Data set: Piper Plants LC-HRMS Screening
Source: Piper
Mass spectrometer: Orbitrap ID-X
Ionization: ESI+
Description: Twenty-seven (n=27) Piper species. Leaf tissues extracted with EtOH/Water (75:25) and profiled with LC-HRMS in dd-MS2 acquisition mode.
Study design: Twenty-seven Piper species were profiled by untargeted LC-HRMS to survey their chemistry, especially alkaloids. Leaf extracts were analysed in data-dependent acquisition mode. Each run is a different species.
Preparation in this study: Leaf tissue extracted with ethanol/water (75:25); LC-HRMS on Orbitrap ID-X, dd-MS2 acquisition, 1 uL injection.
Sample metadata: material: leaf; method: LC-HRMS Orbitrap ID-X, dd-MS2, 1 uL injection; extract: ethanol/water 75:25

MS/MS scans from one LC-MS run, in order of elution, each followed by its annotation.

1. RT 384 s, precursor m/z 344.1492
**s (above 30% of base peak)** 121.064 [C8H9O+ (*CCc1ccc(O)cc1)],147.044 [C9H7O2+ coumaroyl acylium],175.039 [C10H7O3+ (loss of C9H15NO2)],207.065 [C11H11O4+ (*C(=O)C=Cc1cc(OC)c(O)c(OC)c1)]
**m (5-30%)** 89.059,91.054 [C7H7+ benzyl/tropylium],93.069 [C7H9+],119.049 [C8H7O+],160.015,179.070 [C10H11O3+ (*C=Cc1cc(OC)c(O)c(OC)c1)],192.042
Result: Neutral formula C19H21NO5 ([M+H]+); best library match N-trans-Sinapoyltyramine, SMILES COc1cc(C=CC(=O)NCCc2ccc(O)cc2)cc(OC)c1O.

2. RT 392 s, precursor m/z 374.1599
**s (above 30% of base peak)** 175.039 [C10H7O3+ (loss of C10H17NO3)],207.065 [C11H11O4+ (loss of C9H13NO2)]
**m (5-30%)** 91.054 [C7H7+],119.049 [C8H7O+],147.044 [C9H7O2+],151.075 [C9H11O2+],179.071 [C10H11O3+ (loss of C10H13NO3)]
**w (below 5%)** 160.016,193.049 [C10H9O4+ (loss of C10H15NO2)]
Result: The ion is C20H24NO6+.

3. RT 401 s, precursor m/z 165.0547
**s (above 30% of base peak)** 67.054 [C5H7+ (loss of C4H2O3)],95.049 [C6H7O+ (loss of C3H2O2)],123.044 [C7H7O2+ (loss of C2H2O)]
**m (5-30%)** 55.018 [C3H3O+ (loss of C6H6O2)],65.038 [C5H5+ (loss of C4H4O3)],79.054 [C6H7+ (loss of C3H2O3)],81.070 [C6H9+ (loss of C3O3)],91.054 [C7H7+ (loss of C2H2O3)],118.963
**w (below 5%)** 85.106
Result: The ion is C9H9O3+.

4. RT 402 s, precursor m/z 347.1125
**s (above 30% of base peak)** 105.033 [C7H5O+],123.044 [C7H7O2+]
**m (5-30%)** 95.049 [C6H7O+]
Result: The ion is C18H19O7+.
Possible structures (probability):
  CC(=O)OC1C=CC2OC2(COC(=O)c2ccccc2)C1OC(C)=O as [M+H]+ 0.13
  CC(=O)OC1C=CC(O)C(O)(COC(=O)c2ccccc2)C1OC(C)=O as [M+H-H2O]+ 0.03
  none of these 0.84

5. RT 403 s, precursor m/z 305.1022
**s (above 30% of base peak)** 105.033 [C7H5O+]
**m (5-30%)** 67.054 [C5H7+],95.049 [C6H7O+],123.044 [C7H7O2+ (loss of C9H10O4)],209.885
Result: The ion is C16H17O6+.
Possible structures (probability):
  cleistodiendiol, CC(=O)OC1C=CC(O)C(O)C1=COC(=O)c1ccccc1 as [M+H]+ 0.08
  CC(=O)OC1C=CC(O)C(O)C1(O)COC(=O)c1ccccc1 as [M+H-H2O]+ 0.03
  CC(=O)OC1C=CC(O)C(O)(COC(=O)c2ccccc2)C1O as [M+H-H2O]+ 0.03
  none of these 0.86

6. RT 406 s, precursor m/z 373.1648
**s (above 30% of base peak)** 165.055 [C9H9O3+],195.101 [C11H15O3+ (loss of C10H10O3)]
**m (5-30%)** 107.049 [C7H7O+],133.028 [C8H5O2+],135.080 [C9H11O+],137.060 [C8H9O2+],147.080 [C10H11O+],151.075 [C9H11O2+],163.075 [C10H11O2+],167.070 [C9H11O3+],177.055 [C10H9O3+ (loss of C11H16O3)]
**w (below 5%)** 153.054 [C8H9O3+],175.075 [C11H11O2+ (loss of C10H14O4)]
Result: The ion is C21H25O6+.

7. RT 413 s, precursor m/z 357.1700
**s (above 30% of base peak)** 133.065 [C9H9O+],137.060 [C8H9O2+],151.075 [C9H11O2+],162.068 [C10H10O2+•],165.091 [C10H13O2+ (loss of C11H12O3)],179.070 [C10H11O3+ (loss of C11H14O2)],193.086 [C11H13O3+ (loss of C10H12O2)],269.081 [C16H13O4+ (loss of C5H12O)],301.107 [C17H17O5+ (loss of C4H8)],316.130 [C18H20O5+•]
**m (5-30%)** 154.062 [C8H10O3+•],161.060 [C10H9O2+ (loss of C11H16O3)],167.070 [C9H11O3+ (loss of C12H14O2)],178.063 [C10H10O3+•],192.078 [C11H12O3+•],218.094 [C13H14O3+•],237.055,273.113 [C16H17O4+ (loss of C5H8O)]
Result: The ion is C21H25O5+.

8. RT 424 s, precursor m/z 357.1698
**s (above 30% of base peak)** 133.065 [C9H9O+],137.060 [C8H9O2+],151.076 [C9H11O2+],165.091 [C10H13O2+ (loss of C11H12O3)],179.071 [C10H11O3+ (loss of C11H14O2)],269.082,301.108,316.132
**m (5-30%)** 161.060 [C10H9O2+ (loss of C11H16O3)],162.068 [C10H10O2+•],163.075 [C10H11O2+ (loss of C11H14O3)],167.070 [C9H11O3+ (loss of C12H14O2)],178.063 [C10H10O3+•],192.078 [C11H12O3+•],193.086 [C11H13O3+ (loss of C10H12O2)],203.107 [C13H15O2+ (loss of C8H10O3)],218.094 [C13H14O3+•],273.113
Result: C21H25O5+; most likely C21H24O5 as [M+H]+. No structure assigned.

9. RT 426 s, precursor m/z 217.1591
**s (above 30% of base peak)** 105.070 [C8H9+ (loss of C7H12O)],131.085 [C10H11+ (loss of C5H10O)],159.117 [C12H15+ (loss of C3H6O)]
**m (5-30%)** 55.934,67.054 [C5H7+ (loss of C10H14O)],91.054 [C7H7+ (loss of C8H14O)],93.070 [C7H9+ (loss of C8H12O)],95.085 [C7H11+ (loss of C8H10O)],117.070 [C9H9+ (loss of C6H12O)],119.085 [C9H11+ (loss of C6H10O)],128.062,129.070 [C10H9+ (loss of C5H12O)],133.101 [C10H13+ (loss of C5H8O)],142.077,143.085 [C11H11+ (loss of C4H10O)],144.093 [C11H12+•],145.101 [C11H13+ (loss of C4H8O)],157.101 [C12H13+ (loss of C3H8O)]
Result: The ion is C15H21O+.

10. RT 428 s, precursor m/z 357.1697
**s (above 30% of base peak)** 133.065 [C9H9O+],137.059 [C8H9O2+],151.075 [C9H11O2+],161.059 [C10H9O2+ (loss of C11H16O3)],162.067 [C10H10O2+•],165.091 [C10H13O2+ (loss of C11H12O3)],179.070 [C10H11O3+ (loss of C11H14O2)],203.106 [C13H15O2+ (loss of C8H10O3)],269.081 [C16H13O4+ (loss of C5H12O)],301.108 [C17H17O5+ (loss of C4H8)],316.131 [C18H20O5+•]
**m (5-30%)** 149.059 [C9H9O2+],178.062 [C10H10O3+•],192.078 [C11H12O3+•],193.086 [C11H13O3+ (loss of C10H12O2)],218.094 [C13H14O3+•],241.086 [C15H13O3+ (loss of C6H12O2)],273.113
Result: The ion is C21H25O5+.

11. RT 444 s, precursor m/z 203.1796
**s (above 30% of base peak)** 81.070 [C6H9+ (loss of C9H14)],95.085 [C7H11+ (loss of C8H12)],105.070 [C8H9+ (loss of C7H14)],119.085 [C9H11+ (loss of C6H12)]
**m (5-30%)** 55.054 [C4H7+ (loss of C11H16)],55.934,67.054 [C5H7+ (loss of C10H16)],69.070 [C5H9+ (loss of C10H14)],79.054 [C6H7+ (loss of C9H16)],91.054 [C7H7+ (loss of C8H16)],93.070 [C7H9+ (loss of C8H14)],107.085 [C8H11+ (loss of C7H12)],109.101 [C8H13+ (loss of C7H10)],121.101 [C9H13+ (loss of C6H10)],133.101 [C10H13+ (loss of C5H10)],145.102 [C11H13+ (loss of C4H10)],147.117 [C11H15+ (loss of C4H8)],161.132 [C12H17+ (loss of C3H6)]
Result: The ion is C15H23+.

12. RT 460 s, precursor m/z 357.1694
**s (above 30% of base peak)** 137.060 [C8H9O2+],145.065 [C10H9O+],151.039 [C8H7O3+],151.075 [C9H11O2+],161.060 [C10H9O2+ (loss of C11H16O3)],165.091 [C10H13O2+ (loss of C11H12O3)],177.091 [C11H13O2+ (loss of C10H12O3)]
**m (5-30%)** 121.065 [C8H9O+],133.065 [C9H9O+],139.075 [C8H11O2+],159.080 [C11H11O+ (loss of C10H14O4)],162.068 [C10H10O2+•],163.076 [C10H11O2+ (loss of C11H14O3)],167.070 [C9H11O3+ (loss of C12H14O2)],178.098 [C11H14O2+•],193.085 [C11H13O3+ (loss of C10H12O2)],204.079 [C12H12O3+•],219.102 [C13H15O3+ (loss of C8H10O2)]
Result: The ion is C21H25O5+.

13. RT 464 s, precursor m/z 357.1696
**s (above 30% of base peak)** 133.065 [C9H9O+],137.060 [C8H9O2+],151.075 [C9H11O2+],161.060 [C10H9O2+ (loss of C11H16O3)],162.067 [C10H10O2+•],165.091 [C10H13O2+ (loss of C11H12O3)],167.070 [C9H11O3+ (loss of C12H14O2)],179.070 [C10H11O3+ (loss of C11H14O2)],181.086 [C10H13O3+ (loss of C11H12O2)],269.081 [C16H13O4+ (loss of C5H12O)],301.107 [C17H17O5+ (loss of C4H8)],316.130 [C18H20O5+•]
**m (5-30%)** 69.033 [C4H5O+],151.039 [C8H7O3+],178.062 [C10H10O3+•],192.078 [C11H12O3+•],193.086 [C11H13O3+ (loss of C10H12O2)],273.112 [C16H17O4+ (loss of C5H8O)]
Result: The ion is C21H25O5+.

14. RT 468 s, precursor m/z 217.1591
**s (above 30% of base peak)** 105.070 [C8H9+ (loss of C7H12O)],119.085 [C9H11+ (loss of C6H10O)],131.085 [C10H11+ (loss of C5H10O)],144.093 [C11H12+•],159.117 [C12H15+ (loss of C3H6O)]
**m (5-30%)** 55.054 [C4H7+ (loss of C11H14O)],81.069 [C6H9+ (loss of C9H12O)],91.054 [C7H7+ (loss of C8H14O)],93.070 [C7H9+ (loss of C8H12O)],95.085 [C7H11+ (loss of C8H10O)],117.070 [C9H9+ (loss of C6H12O)],129.070 [C10H9+ (loss of C5H12O)],133.102 [C10H13+ (loss of C5H8O)],142.078 [C11H10+•],143.086 [C11H11+ (loss of C4H10O)],145.101 [C11H13+ (loss of C4H8O)],147.117 [C11H15+ (loss of C4H6O)],157.101 [C12H13+ (loss of C3H8O)]
Result: The ion is C15H21O+.

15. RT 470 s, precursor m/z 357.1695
**s (above 30% of base peak)** 133.065 [C9H9O+],137.060 [C8H9O2+],151.075 [C9H11O2+],161.060 [C10H9O2+ (loss of C11H16O3)],162.068 [C10H10O2+•],165.091 [C10H13O2+ (loss of C11H12O3)],167.070 [C9H11O3+ (loss of C12H14O2)],179.070 [C10H11O3+ (loss of C11H14O2)],193.086 [C11H13O3+ (loss of C10H12O2)],269.081 [C16H13O4+ (loss of C5H12O)],301.107 [C17H17O5+ (loss of C4H8)],316.131 [C18H20O5+•]
**m (5-30%)** 163.075 [C10H11O2+ (loss of C11H14O3)],178.063 [C10H10O3+•],181.086 [C10H13O3+ (loss of C11H12O2)],192.078 [C11H12O3+•],218.094 [C13H14O3+•],273.113 [C16H17O4+ (loss of C5H8O)]
Result: The ion is C21H25O5+.

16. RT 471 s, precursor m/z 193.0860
**s (above 30% of base peak)** 79.054 [C6H7+ (loss of C5H6O3)],91.054 [C7H7+ (loss of C4H6O3)],103.054 [C8H7+ (loss of C3H6O3)],105.070 [C8H9+ (loss of C3H4O3)],118.041 [C8H6O+•],133.065 [C9H9O+ (loss of C2H4O2)],147.044 [C9H7O2+ (loss of C2H6O)],150.068 [C9H10O2+•],162.068 [C10H10O2+•]
**m (5-30%)** 95.049 [C6H7O+ (loss of C5H6O2)],107.049 [C7H7O+ (loss of C4H6O2)],115.054 [C9H7+ (loss of C2H6O3)],119.049 [C8H7O+ (loss of C3H6O2)],134.073 [C9H10O+•],135.044 [C8H7O2+ (loss of C3H6O)],135.080 [C9H11O+ (loss of C2H2O2)],161.059 [C10H9O2+ (loss of CH4O)],165.091 [C10H13O2+ (loss of CO)]
Result: The ion is C11H13O3+.

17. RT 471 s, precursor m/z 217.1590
**s (above 30% of base peak)** 105.070 [C8H9+ (loss of C7H12O)],117.070 [C9H9+ (loss of C6H12O)],119.085 [C9H11+ (loss of C6H10O)],131.085 [C10H11+ (loss of C5H10O)],144.093 [C11H12+•],145.101 [C11H13+ (loss of C4H8O)],159.117 [C12H15+ (loss of C3H6O)]
**m (5-30%)** 55.054 [C4H7+ (loss of C11H14O)],67.054 [C5H7+ (loss of C10H14O)],91.054 [C7H7+ (loss of C8H14O)],93.070 [C7H9+ (loss of C8H12O)],129.070 [C10H9+ (loss of C5H12O)],130.078 [C10H10+•],133.101 [C10H13+ (loss of C5H8O)],142.078 [C11H10+•],143.086 [C11H11+ (loss of C4H10O)],147.117 [C11H15+ (loss of C4H6O)],157.101 [C12H13+ (loss of C3H8O)]
Result: The ion is C15H21O+.

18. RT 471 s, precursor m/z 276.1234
**s (above 30% of base peak)** 98.060 [C5H8NO+ (loss of C10H10O3)],190.026 [C10H6O4+•],205.050 [C11H9O4+ (loss of C4H9N)]
**m (5-30%)** 70.065 [C4H8N+],147.044 [C9H7O2+ (loss of C6H11NO2)],162.031,175.039 [C10H7O3+ (loss of C5H11NO)],180.888,208.883,226.894
Result: C15H18NO4+; most likely C15H17NO4 as [M+H]+. No structure assigned.
Possible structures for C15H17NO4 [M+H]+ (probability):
  COc1cc2c(cc1C=CC(=O)N1CCCC1)OCO2 0.49
  COc1cc(C=CC(=O)N2CCCC2)cc2c1OCO2 0.05
  none of these 0.46

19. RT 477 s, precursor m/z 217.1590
**s (above 30% of base peak)** 105.070 [C8H9+ (loss of C7H12O)],131.085 [C10H11+ (loss of C5H10O)],159.117 [C12H15+ (loss of C3H6O)]
**m (5-30%)** 67.054 [C5H7+ (loss of C10H14O)],91.054 [C7H7+ (loss of C8H14O)],93.070 [C7H9+ (loss of C8H12O)],95.085 [C7H11+ (loss of C8H10O)],107.086 [C8H11+ (loss of C7H10O)],117.070 [C9H9+ (loss of C6H12O)],119.085 [C9H11+ (loss of C6H10O)],129.070 [C10H9+ (loss of C5H12O)],133.101 [C10H13+ (loss of C5H8O)],142.078 [C11H10+•],143.085 [C11H11+ (loss of C4H10O)],144.093 [C11H12+•],145.101 [C11H13+ (loss of C4H8O)],147.117 [C11H15+ (loss of C4H6O)],157.101 [C12H13+ (loss of C3H8O)]
Result: The ion is C15H21O+.

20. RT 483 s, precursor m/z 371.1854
**s (above 30% of base peak)** 151.075 [C9H11O2+],188.083 [C12H12O2+•],203.106 [C13H15O2+ (loss of C9H12O3)]
**m (5-30%)** 121.065 [C8H9O+],136.052 [C8H8O2+•],139.075 [C8H11O2+],163.075 [C10H11O2+],165.091 [C10H13O2+],172.088,205.122 [C13H17O2+ (loss of C9H10O3)],215.107 [C14H15O2+ (loss of C8H12O3)]
**w (below 5%)** 137.060 [C8H9O2+],149.060 [C9H9O2+],165.055 [C9H9O3+]
Result: The ion is C22H27O5+.

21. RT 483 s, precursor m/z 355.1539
**s (above 30% of base peak)** 135.044 [C8H7O2+],179.070 [C10H11O3+ (loss of C11H12O2)],267.065 [C16H11O4+ (loss of C5H12O)],299.092 [C17H15O5+ (loss of C4H8)],314.115 [C18H18O5+•]
**m (5-30%)** 133.065 [C9H9O+],149.060 [C9H9O2+],151.075 [C9H11O2+],154.062 [C8H10O3+•],161.060 [C10H9O2+ (loss of C11H14O3)],162.067 [C10H10O2+•],165.091 [C10H13O2+ (loss of C11H10O3)],178.063 [C10H10O3+•],192.078 [C11H12O3+•],193.086 [C11H13O3+ (loss of C10H10O2)],218.094 [C13H14O3+•],237.055 [C15H9O3+ (loss of C6H14O2)],271.097 [C16H15O4+ (loss of C5H8O)]
Result: C21H23O5+; most likely C21H22O5 as [M+H]+. No structure assigned.

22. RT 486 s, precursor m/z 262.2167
**s (above 30% of base peak)** 95.085 [C7H11+ (loss of C10H17NO)],105.069 [C8H9+ (loss of C9H19NO)],109.101 [C8H13+ (loss of C9H15NO)],119.085 [C9H11+ (loss of C8H17NO)],133.101 [C10H13+ (loss of C7H15NO)],147.117 [C11H15+ (loss of C6H13NO)],203.179 [C15H23+ (loss of C2H5NO)]
**m (5-30%)** 55.054 [C4H7+],60.044 [C2H6NO+],67.054 [C5H7+ (loss of C12H21NO)],69.069 [C5H9+ (loss of C12H19NO)],81.069 [C6H9+ (loss of C11H19NO)],91.054 [C7H7+ (loss of C10H21NO)],93.070 [C7H9+ (loss of C10H19NO)],107.085 [C8H11+ (loss of C9H17NO)],121.101 [C9H13+ (loss of C8H15NO)],123.116 [C9H15+ (loss of C8H13NO)],161.132 [C12H17+ (loss of C5H11NO)]
Result: The ion is C17H28NO+.

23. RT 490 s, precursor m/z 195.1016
**s (above 30% of base peak)** 79.054 [C6H7+ (loss of C5H8O3)],91.054 [C7H7+ (loss of C4H8O3)],95.049 [C6H7O+ (loss of C5H8O2)],103.054 [C8H7+ (loss of C3H8O3)],105.070 [C8H9+ (loss of C3H6O3)],107.049 [C7H7O+ (loss of C4H8O2)],135.080 [C9H11O+ (loss of C2H4O2)],139.075 [C8H11O2+ (loss of C3H4O)],146.073 [C10H10O+•],151.075 [C9H11O2+ (loss of C2H4O)],164.083 [C10H12O2+•],167.070 [C9H11O3+ (loss of C2H4)]
**m (5-30%)** 81.070 [C6H9+ (loss of C5H6O3)],93.070 [C7H9+ (loss of C4H6O3)],109.065 [C7H9O+ (loss of C4H6O2)],121.065 [C8H9O+ (loss of C3H6O2)],137.060 [C8H9O2+ (loss of C3H6O)],180.078 [C10H12O3+•]
Result: The ion is C11H15O3+.

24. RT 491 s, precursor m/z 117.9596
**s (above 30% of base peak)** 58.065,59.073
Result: No confident match or formula.

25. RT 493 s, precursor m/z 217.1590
**s (above 30% of base peak)** 81.070 [C6H9+ (loss of C9H12O)],91.054 [C7H7+ (loss of C8H14O)],105.070 [C8H9+ (loss of C7H12O)],119.085 [C9H11+ (loss of C6H10O)],131.086 [C10H11+ (loss of C5H10O)],159.117 [C12H15+ (loss of C3H6O)]
**m (5-30%)** 55.054 [C4H7+ (loss of C11H14O)],79.054 [C6H7+ (loss of C9H14O)],93.070 [C7H9+ (loss of C8H12O)],95.085 [C7H11+ (loss of C8H10O)],107.085 [C8H11+ (loss of C7H10O)],117.070 [C9H9+ (loss of C6H12O)],129.070 [C10H9+ (loss of C5H12O)],133.101 [C10H13+ (loss of C5H8O)],143.085 [C11H11+ (loss of C4H10O)],144.093 [C11H12+•],145.101 [C11H13+ (loss of C4H8O)],157.101 [C12H13+ (loss of C3H8O)]
Result: The ion is C15H21O+.

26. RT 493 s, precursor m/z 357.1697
**s (above 30% of base peak)** 133.065 [C9H9O+],137.060 [C8H9O2+],151.076 [C9H11O2+],162.068 [C10H10O2+•],165.091 [C10H13O2+ (loss of C11H12O3)],179.071 [C10H11O3+ (loss of C11H14O2)],269.081 [C16H13O4+ (loss of C5H12O)],301.107 [C17H17O5+ (loss of C4H8)],316.131 [C18H20O5+•]
**m (5-30%)** 154.062 [C8H10O3+•],161.060 [C10H9O2+ (loss of C11H16O3)],167.071 [C9H11O3+ (loss of C12H14O2)],178.063 [C10H10O3+•],192.078 [C11H12O3+•],193.086 [C11H13O3+ (loss of C10H12O2)],218.094 [C13H14O3+•],241.086 [C15H13O3+ (loss of C6H12O2)],273.113
Result: The ion is C21H25O5+.

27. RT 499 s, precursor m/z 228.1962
**s (above 30% of base peak)** 55.054 [C4H7+ (loss of C9H19NO2)],55.934,67.054 [C5H7+ (loss of C8H19NO2)],81.070 [C6H9+ (loss of C7H17NO2)],95.085 [C7H11+ (loss of C6H15NO2)],109.101 [C8H13+ (loss of C5H13NO2)]
**m (5-30%)** 69.070 [C5H9+ (loss of C8H17NO2)],72.937,73.945,79.054 [C6H7+ (loss of C7H19NO2)],83.085 [C6H11+ (loss of C7H15NO2)],90.947,91.054 [C7H7+ (loss of C6H19NO2)],93.070 [C7H9+ (loss of C6H17NO2)],97.101 [C7H13+ (loss of C6H13NO2)],105.934,113.964,128.951
Result: The ion is C13H26NO2+.

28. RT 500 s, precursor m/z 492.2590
**s (above 30% of base peak)** 165.091 [C10H13O2+],193.086 [C11H13O3+]
**m (5-30%)** 151.075 [C9H11O2+],154.063 [C8H10O3+•],162.067 [C10H10O2+•],195.101 [C11H15O3+]
**w (below 5%)** 133.065 [C9H9O+],178.133,354.438
Result: C26H38NO8+; most likely C26H34O8 as [M+NH4]+. No structure assigned.
Possible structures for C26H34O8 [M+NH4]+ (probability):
  C=CCc1cc(OC)c(OC(C)C(OC(C)=O)c2cc(OC)c(OC)c(OCC)c2)c(OC)c1 (in silico) 0.17
  C=CCc1cc(OC)c(OC(C)C(OC(=O)CC)c2cc(OC)c(OC)c(OC)c2)c(OC)c1 (in silico) 0.06
  none of these 0.77

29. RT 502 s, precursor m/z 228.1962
**s (above 30% of base peak)** 55.054 [C4H7+ (loss of C9H19NO2)],67.054 [C5H7+ (loss of C8H19NO2)],81.070 [C6H9+ (loss of C7H17NO2)],95.085 [C7H11+ (loss of C6H15NO2)],109.101 [C8H13+ (loss of C5H13NO2)]
**m (5-30%)** 55.934,57.070 [C4H9+ (loss of C9H17NO2)],69.070 [C5H9+ (loss of C8H17NO2)],79.054 [C6H7+ (loss of C7H19NO2)],83.085 [C6H11+ (loss of C7H15NO2)],90.948,91.054 [C7H7+ (loss of C6H19NO2)],93.070 [C7H9+ (loss of C6H17NO2)],97.101 [C7H13+ (loss of C6H13NO2)]
**w (below 5%)** 72.937,107.085 [C8H11+ (loss of C5H15NO2)],119.085 [C9H11+ (loss of C4H15NO2)],123.117 [C9H15+ (loss of C4H11NO2)]
Result: The ion is C13H26NO2+.
